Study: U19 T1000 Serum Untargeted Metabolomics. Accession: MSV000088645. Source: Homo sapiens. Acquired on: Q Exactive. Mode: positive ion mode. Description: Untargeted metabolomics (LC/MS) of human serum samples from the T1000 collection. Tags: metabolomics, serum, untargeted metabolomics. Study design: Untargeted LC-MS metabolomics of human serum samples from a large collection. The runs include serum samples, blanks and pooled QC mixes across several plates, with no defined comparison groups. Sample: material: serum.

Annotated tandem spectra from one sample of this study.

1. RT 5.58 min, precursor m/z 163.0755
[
peak 100.0248 / 74,
peak 100.1123 / 48,
peak 105.0337 / 1000 C7H5O+ loss of C3H6O,
peak 106.0373 / 115,
peak 121.9167 / 29,
peak 123.9851 / 30,
peak 141.9993 / 32,
peak 144.1391 / 35,
peak 158.1928 / 29,
peak 163.0756 / 293 C10H11O2+ precursor
]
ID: Ion formula C10H11O2+; adduct and structure open. Possibly formed in the source.

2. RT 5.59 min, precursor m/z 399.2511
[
peak 55.0548 / 440 C4H7+,
peak 57.0704 / 884 C4H9+ from *CCCC,
peak 58.0737 / 42,
peak 59.0496 / 127 C3H7O+,
peak 64.9778 / 56,
peak 79.9913 / 20,
peak 80.9481 / 70,
peak 83.0858 / 365 C6H11+,
peak 90.9767 / 42,
peak 98.9843 / 177 H4O4P+,
peak 101.0963 / 459 C6H13O+ from *CCOCCCC,
peak 102.0995 / 30,
peak 125.0000 / 87 C2H6O4P+,
peak 128.9538 / 88,
peak 143.0107 / 174 C2H8O5P+,
peak 194.9359 / 32,
peak 199.0735 / 1000 C6H16O5P+,
peak 200.0766 / 66,
peak 225.0890 / 30,
peak 243.1004 / 22,
peak 295.9990 / 22,
peak 299.1621 / 371 C12H28O6P+ from *OP(=O)(OCCOCCCC)OCCOCCCC,
peak 300.1648 / 36,
peak 366.3352 / 21,
peak 399.2516 / 40 C18H40O7P+ precursor
]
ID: C18H39O7P, seen as [M+H]+; assigned to Tri(butoxyethyl)phosphate, CCCCOCCOP(=O)(OCCOCCCC)OCCOCCCC.
Ranked candidates for C18H39O7P [M+H]+: 0.96 Tri(butoxyethyl)phosphate, CCCCOCCOP(=O)(OCCOCCCC)OCCOCCCC; 0.04 something else

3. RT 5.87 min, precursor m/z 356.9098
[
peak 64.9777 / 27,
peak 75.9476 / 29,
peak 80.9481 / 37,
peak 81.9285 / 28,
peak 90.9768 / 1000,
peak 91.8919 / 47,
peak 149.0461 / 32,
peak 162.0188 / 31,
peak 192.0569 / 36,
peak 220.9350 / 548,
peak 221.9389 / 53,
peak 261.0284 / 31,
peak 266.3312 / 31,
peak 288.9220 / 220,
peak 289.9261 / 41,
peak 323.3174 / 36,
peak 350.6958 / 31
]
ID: Unknown.

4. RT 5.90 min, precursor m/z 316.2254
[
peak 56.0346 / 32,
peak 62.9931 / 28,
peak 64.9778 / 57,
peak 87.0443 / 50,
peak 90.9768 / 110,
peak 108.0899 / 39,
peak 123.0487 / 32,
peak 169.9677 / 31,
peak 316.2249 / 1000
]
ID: No confident match or formula.

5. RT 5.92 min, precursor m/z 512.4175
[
peak 87.0443 / 21,
peak 89.0599 / 1000 C4H9O2+,
peak 90.0632 / 37,
peak 133.0863 / 649 C6H13O3+,
peak 134.0897 / 37,
peak 177.1125 / 125 C8H17O4+,
peak 221.1387 / 23,
peak 239.1492 / 33,
peak 283.1755 / 30,
peak 327.2017 / 284 C14H31O8+ loss of C12H27N,
peak 328.2051 / 42
]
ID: Likely formula C26H54O8 ([M+NH4]+, ion C26H58NO8+).
Ranked candidates for C26H54O8 [M+NH4]+: 0.30 Dodecylheptaglycol, CCCCCCCCCCCCOCCOCCOCCOCCOCCOCCOCCO; 0.05 CCCCCCCCCCC(C)OCCOCCOCCOCCOCCOCCOCCO (in silico); 0.65 something else

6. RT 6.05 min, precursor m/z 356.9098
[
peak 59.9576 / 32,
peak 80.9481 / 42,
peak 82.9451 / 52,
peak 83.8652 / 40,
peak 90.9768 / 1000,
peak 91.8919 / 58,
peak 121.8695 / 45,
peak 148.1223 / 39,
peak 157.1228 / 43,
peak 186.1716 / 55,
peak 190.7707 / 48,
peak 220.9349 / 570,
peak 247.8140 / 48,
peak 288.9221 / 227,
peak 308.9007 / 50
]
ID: No annotation.

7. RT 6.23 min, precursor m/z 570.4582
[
peak 87.0442 / 40,
peak 89.0598 / 1000 C4H9O2+,
peak 90.0631 / 36,
peak 133.0863 / 583 C6H13O3+,
peak 134.0895 / 36,
peak 177.1124 / 132 C8H17O4+,
peak 283.1752 / 24,
peak 371.2278 / 139 C16H35O9+ loss of C13H29N,
peak 372.2308 / 29
]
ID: Likely formula C29H60O9 ([M+NH4]+, ion C29H64NO9+).
Ranked candidates for C29H60O9 [M+NH4]+: 0.26 CCCCCCCCCCCC(C)OCCOCCOCCOCCOCCOCCOCCOCCO; 0.14 CCCCCCCCCCCCCOCCOCCOCCOCCOCCOCCOCCOCCO; 0.04 CCCCCCCCCCC(CC)OCCOCCOCCOCCOCCOCCOCCOCCO (in silico); 0.03 CCCCCCC(CCCCCC)OCCOCCOCCOCCOCCOCCOCCOCCO (in silico); 0.53 something else

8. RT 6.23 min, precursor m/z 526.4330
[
peak 87.0442 / 32,
peak 89.0599 / 1000,
peak 90.0632 / 36,
peak 133.0863 / 619,
peak 134.0897 / 44,
peak 177.1126 / 123,
peak 239.1489 / 21,
peak 283.1757 / 24,
peak 327.2016 / 229 C14H31O8+ loss of C13H29N,
peak 328.2048 / 25
]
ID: Likely formula C27H56O8 ([M+NH4]+, ion C27H60NO8+).
Ranked candidates for C27H56O8 [M+NH4]+: 0.19 CCCCCCCCCCCCCOCCOCCOCCOCCOCCOCCOCCO; 0.10 CCCCCCCCCCCC(C)OCCOCCOCCOCCOCCOCCOCCO (in silico); 0.71 something else

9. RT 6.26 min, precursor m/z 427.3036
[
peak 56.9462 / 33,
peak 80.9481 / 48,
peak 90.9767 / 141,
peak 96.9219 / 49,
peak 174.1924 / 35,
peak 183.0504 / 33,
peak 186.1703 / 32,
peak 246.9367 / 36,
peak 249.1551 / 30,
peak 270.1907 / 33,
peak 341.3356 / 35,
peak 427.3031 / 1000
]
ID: No annotation.

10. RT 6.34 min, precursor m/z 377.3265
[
peak 87.0442 / 39,
peak 89.0598 / 1000,
peak 90.0633 / 46,
peak 90.9767 / 223,
peak 96.9220 / 27,
peak 106.9509 / 49,
peak 107.0704 / 68 C4H11O3+,
peak 126.8520 / 21,
peak 133.0863 / 453,
peak 151.0967 / 262 C6H15O4+,
peak 158.9642 / 39,
peak 174.9383 / 42,
peak 177.1124 / 65,
peak 184.8893 / 58,
peak 195.1232 / 553 C8H19O5+ loss of C13H26,
peak 196.1264 / 40,
peak 233.0398 / 22,
peak 296.8859 / 24,
peak 344.3779 / 22
]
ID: Likely formula C21H44O5 ([M+H]+, ion C21H45O5+). Class: Organooxygen compounds.
Ranked candidates for C21H44O5 [M+H]+: 0.46 2-[2-[2-(2-tridecoxyethoxy)ethoxy]ethoxy]ethanol, CCCCCCCCCCCCCOCCOCCOCCOCCO; 0.03 2-[2-[2-[2-(11-methyldodecoxy)ethoxy]ethoxy]ethoxy]ethanol, CC(C)CCCCCCCCCCOCCOCCOCCOCCO; 0.51 something else

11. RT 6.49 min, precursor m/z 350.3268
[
peak 57.0704 / 68 C4H9+,
peak 71.0857 / 46 C5H11+,
peak 81.0700 / 39,
peak 89.0599 / 762,
peak 90.0635 / 41,
peak 90.9768 / 249,
peak 95.0856 / 38,
peak 107.0703 / 38,
peak 109.1012 / 40 C8H13+,
peak 133.0864 / 119,
peak 134.8893 / 36,
peak 135.9332 / 35,
peak 146.0849 / 31,
peak 151.0967 / 1000 C6H15O4+ loss of C13H29N,
peak 152.1003 / 43,
peak 167.0262 / 36,
peak 182.8533 / 51,
peak 221.2188 / 36,
peak 228.1728 / 47,
peak 292.8051 / 45,
peak 302.0600 / 42,
peak 331.9950 / 44
]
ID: Likely formula C19H40O4 ([M+NH4]+, ion C19H44NO4+).
Ranked candidates for C19H40O4 [M+NH4]+: 0.50 2-[2-(2-tridecoxyethoxy)ethoxy]ethanol, CCCCCCCCCCCCCOCCOCCOCCO; 0.09 2-[2-(2-tridecan-2-yloxyethoxy)ethoxy]ethanol, CCCCCCCCCCCC(C)OCCOCCOCCO; 0.41 something else

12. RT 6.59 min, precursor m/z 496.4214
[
peak 89.0598 / 1000,
peak 90.0631 / 44,
peak 133.0863 / 568,
peak 134.0896 / 36,
peak 177.1125 / 149,
peak 195.1234 / 30,
peak 239.1494 / 24,
peak 283.1754 / 419 C12H27O7+,
peak 284.1786 / 56
]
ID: Likely formula C26H54O7 ([M+NH4]+, ion C26H58NO7+). Class: Organooxygen compounds.
Ranked candidates for C26H54O7 [M+NH4]+: 0.30 3,6,9,12,15,18-Hexaoxadotriacontan-1-ol, CCCCCCCCCCCCCCOCCOCCOCCOCCOCCOCCO; 0.07 CCCCCCCCCCCCC(C)OCCOCCOCCOCCOCCOCCO (in silico); 0.63 something else

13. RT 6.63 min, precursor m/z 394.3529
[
peak 54.0247 / 45,
peak 57.0702 / 45 C4H9+,
peak 60.9216 / 47,
peak 71.0859 / 53 C5H11+,
peak 73.0467 / 51,
peak 80.9481 / 56,
peak 82.9659 / 47,
peak 84.9996 / 52,
peak 89.0598 / 950,
peak 90.1047 / 51,
peak 90.9768 / 122,
peak 126.1420 / 53,
peak 133.0863 / 408,
peak 160.8374 / 54,
peak 177.1122 / 82,
peak 179.9318 / 60,
peak 195.1232 / 1000 C8H19O5+ loss of C13H29N,
peak 196.1272 / 122,
peak 283.0317 / 57
]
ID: Likely formula C21H44O5 ([M+NH4]+, ion C21H48NO5+). Class: Organooxygen compounds.
Ranked candidates for C21H44O5 [M+NH4]+: 0.13 2-[2-[2-(2-tridecoxyethoxy)ethoxy]ethoxy]ethanol, CCCCCCCCCCCCCOCCOCCOCCOCCO; 0.06 2-[2-[2-(2-tridecan-7-yloxyethoxy)ethoxy]ethoxy]ethanol, CCCCCCC(CCCCCC)OCCOCCOCCOCCO; 0.04 CCCCCCCCCCCC(C)OCCOCCOCCOCCO (in silico); 0.77 something else

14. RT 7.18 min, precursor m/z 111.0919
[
peak 54.0344 / 18 C3H4N+ loss of C3H7N,
peak 56.0500 / 15 C3H6N+ loss of C3H5N,
peak 58.0531 / 12,
peak 58.0657 / 49 C3H8N+ loss of C3H3N,
peak 59.0609 / 15 C2H7N2+ loss of C4H4,
peak 67.0295 / 9,
peak 68.0499 / 60 C4H6N+ loss of C2H5N,
peak 69.0451 / 110 C3H5N2+ loss of C3H6,
peak 70.0292 / 9,
peak 70.0655 / 308 C4H8N+ loss of C2H3N,
peak 71.0608 / 134 C3H7N2+ loss of C3H4,
peak 81.0449 / 7,
peak 83.0606 / 43 C4H7N2+ loss of C2H4,
peak 84.0809 / 7,
peak 85.0762 / 50 C4H9N2+ loss of C2H2,
peak 87.0043 / 11,
peak 88.0044 / 163,
peak 89.0021 / 63,
peak 93.0449 / 13,
peak 94.0653 / 22 C6H8N+ loss of NH3,
peak 95.0605 / 80 C5H7N2+ loss of CH4,
peak 96.0559 / 7,
peak 96.0684 / 7,
peak 96.0809 / 9,
peak 97.0097 / 49,
peak 97.0762 / 9,
peak 98.0074 / 24,
peak 111.0919 / 1000 C6H11N2+ precursor
]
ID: Ion formula C6H11N2+; adduct and structure open.

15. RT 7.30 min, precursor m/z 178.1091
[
peak 58.0657 / 26,
peak 68.0498 / 61 C4H6N+ loss of C4H6N4,
peak 69.0452 / 34,
peak 70.0656 / 20,
peak 81.0451 / 22,
peak 83.0607 / 21,
peak 95.0605 / 243 C5H7N2+ loss of C3H5N3,
peak 96.0557 / 94 C4H6N3+ loss of C4H6N2,
peak 97.0764 / 51 C5H9N2+ loss of C3H3N3,
peak 109.0762 / 52 C6H9N2+ loss of C2H3N3,
peak 110.0715 / 109 C5H8N3+ loss of C3H4N2,
peak 111.0921 / 25,
peak 120.0560 / 72 C6H6N3+ loss of C2H6N2,
peak 122.0717 / 37,
peak 124.0874 / 40 C6H10N3+ loss of C2H2N2,
peak 134.0719 / 29,
peak 135.0671 / 50 C6H7N4+ loss of C2H5N,
peak 136.0752 / 31,
peak 136.0873 / 192 C7H10N3+ loss of CH2N2,
peak 137.0826 / 1000 C6H9N4+ loss of C2H3N,
peak 138.0667 / 30,
peak 138.0860 / 22,
peak 138.1029 / 55 C7H12N3+ loss of CN2,
peak 141.0665 / 25,
peak 161.0824 / 158 C8H9N4+ loss of NH3,
peak 162.1030 / 41,
peak 178.1092 / 147 C8H12N5+ precursor
]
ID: Ion formula C8H12N5+; adduct and structure open.

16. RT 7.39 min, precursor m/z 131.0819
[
peak 57.0705 / 47 C4H9+ loss of CH2N2O2,
peak 58.0657 / 22,
peak 59.0609 / 120 C2H7N2+ loss of C3H4O2,
peak 60.0449 / 184 C2H6NO+ loss of C3H5NO,
peak 60.0643 / 28,
peak 62.9295 / 115,
peak 65.0265 / 61,
peak 70.0655 / 142 C4H8N+ loss of CH3NO2,
peak 71.0496 / 50 C4H7O+ loss of CH4N2O,
peak 71.0608 / 42 C3H7N2+ loss of C2H4O2,
peak 72.0449 / 37,
peak 72.0811 / 377 C4H10N+ loss of CHNO2,
peak 73.0846 / 24,
peak 74.0967 / 294,
peak 85.0762 / 1000 C4H9N2+ loss of CH2O2,
peak 86.0797 / 50,
peak 86.0967 / 51,
peak 87.0044 / 28,
peak 87.0920 / 79 C4H11N2+ loss of CO2,
peak 88.0044 / 515,
peak 88.0758 / 451 C4H10NO+ loss of HNCO,
peak 89.0021 / 172,
peak 89.9400 / 26,
peak 90.9768 / 48,
peak 92.0370 / 39,
peak 97.0097 / 211,
peak 98.0073 / 92,
peak 100.0143 / 38,
peak 113.0714 / 64 C5H9N2O+ loss of H2O,
peak 113.1077 / 35,
peak 114.0918 / 72,
peak 115.9644 / 127,
peak 116.9725 / 31,
peak 117.9598 / 50,
peak 121.9663 / 103,
peak 131.0820 / 33 C5H11N2O2+ precursor
]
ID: Likely formula C5H10N2O2 ([M+H]+, ion C5H11N2O2+).

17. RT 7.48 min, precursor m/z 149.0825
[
peak 66.0343 / 41 C4H4N+ loss of C3H5N3,
peak 67.0295 / 1000 C3H3N2+ loss of C4H6N2,
peak 68.0328 / 34,
peak 68.0499 / 23,
peak 81.0450 / 24,
peak 82.0528 / 30,
peak 107.0606 / 101 C6H7N2+ loss of CH2N2,
peak 108.0558 / 66 C5H6N3+ loss of C2H3N,
peak 108.0684 / 97,
peak 109.0638 / 33,
peak 109.0762 / 79 C6H9N2+ loss of CN2,
peak 110.0715 / 27,
peak 110.0841 / 26,
peak 111.0793 / 39,
peak 122.0715 / 101 C6H8N3+ loss of HCN,
peak 140.0822 / 30,
peak 149.0825 / 171 C7H9N4+ precursor
]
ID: Ion formula C7H9N4+; adduct and structure open.

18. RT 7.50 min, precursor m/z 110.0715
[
peak 54.0344 / 13 C3H4N+ loss of C2H4N2,
peak 56.0500 / 17 C3H6N+ loss of C2H2N2,
peak 58.0531 / 29,
peak 66.0341 / 6,
peak 67.0294 / 10,
peak 68.0499 / 112 C4H6N+ loss of CH2N2,
peak 69.0451 / 241 C3H5N2+ loss of C2H3N,
peak 70.0402 / 5,
peak 70.0655 / 183 C4H8N+ loss of CN2,
peak 71.0608 / 17 C3H7N2+ loss of C2HN,
peak 71.0732 / 7,
peak 81.0450 / 33 C4H5N2+ loss of CH3N,
peak 82.0527 / 14,
peak 82.0653 / 23,
peak 83.0606 / 60 C4H7N2+ loss of HCN,
peak 84.0811 / 11,
peak 87.0042 / 7,
peak 88.0044 / 96,
peak 89.0021 / 7,
peak 93.0449 / 37 C5H5N2+ loss of NH3,
peak 94.0653 / 35,
peak 95.0605 / 18,
peak 96.0558 / 14 C4H6N3+ loss of CH2,
peak 96.0683 / 13,
peak 97.0098 / 27,
peak 108.0558 / 15,
peak 110.0715 / 1000 C5H8N3+ precursor
]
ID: Ion formula C5H8N3+; adduct and structure open.
